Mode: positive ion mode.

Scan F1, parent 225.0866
225.0863	100	precursor
207.0758	26	C10H11N2O3+
161.0703	3	C9H9N2O+
179.0810	3	C9H11N2O2+
164.0703	1	C9H10NO2+
189.0655	1	C10H9N2O2+
197.0942	1
-> C10H13N2O4+; most likely C10H12N2O4 as [M+H]+. No structure assigned. (p = 0.89). Elutes at 2.6 min.

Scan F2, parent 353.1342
353.1315	100	precursor
335.1215	55	C16H19N2O6+
190.1065	29	C8H16NO4+
307.1267	14	C15H19N2O5+
309.1428	14	C15H21N2O5+
317.1119	12	C16H17N2O5+
335.0844	10
335.1598	10
293.1109	8	C14H17N2O5+
289.1154	8
336.1052	7	C16H18NO7+
291.1323	6	C15H19N2O4+
290.1000	6	C15H16NO5+
136.0752	6	C8H10NO+
292.1162	6	C15H18NO5+
318.0958	6	C16H16NO6+
261.1238	4
308.1144	4
321.1018	4
307.0909	4	C14H15N2O6+
275.1003	3
262.1063	3	C14H16NO4+
311.1224	3	C14H19N2O6+
70.0647	3	C4H8N+
287.0891	3
246.1120	3	C14H16NO3+
264.1218	2	C14H18NO4+
273.1209	2
-> Ion formula probably C16H21N2O7+. (p = 0.61). Elutes at 2.0 min.

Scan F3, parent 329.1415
329.1417	100	precursor
269.1197	33	C14H21O3S+
179.1061	8	C11H15O2+
221.1167	7	C13H17O3+
209.0986	7	C12H17OS+
227.1093	7	C12H19O2S+
285.1505	7	C15H25O3S+
133.1006	6	C10H13+
161.0957	6	C11H13O+
136.0753	4
283.1347	3	C15H23O3S+
311.1306	3	C16H23O4S+
203.1054	3	C13H15O2+
75.0258	2	C3H7S+
119.0851	2	C9H11+
287.1284	2
268.1537	2
225.1299	2	C13H21OS+
195.1375	2	C12H19O2+
243.1393	2	C13H23O2S+
177.1269	2	C12H17O+
159.1153	2	C12H15+
143.0700	2	C7H11O3+
151.1120	2	C10H15O+
61.0102	2	C2H5S+
103.0207	1	C4H7OS+
181.1036	1	C11H17S+
117.0365	1
-> Level 4: C16H24O5S | [M+H]+. Elutes at 3.1 min.

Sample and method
Source given for the study: environmental samples
Instrument: LTQ Orbitrap Elite
Sample metadata: setting: pier ocean water; method: LC-MS/MS positive mode, LTQ Orbitrap Elite; extract: PPL solid-phase extraction; latitude and longitude as deposited: 32.87 N, 117.26 W; material: seawater or river water
Project: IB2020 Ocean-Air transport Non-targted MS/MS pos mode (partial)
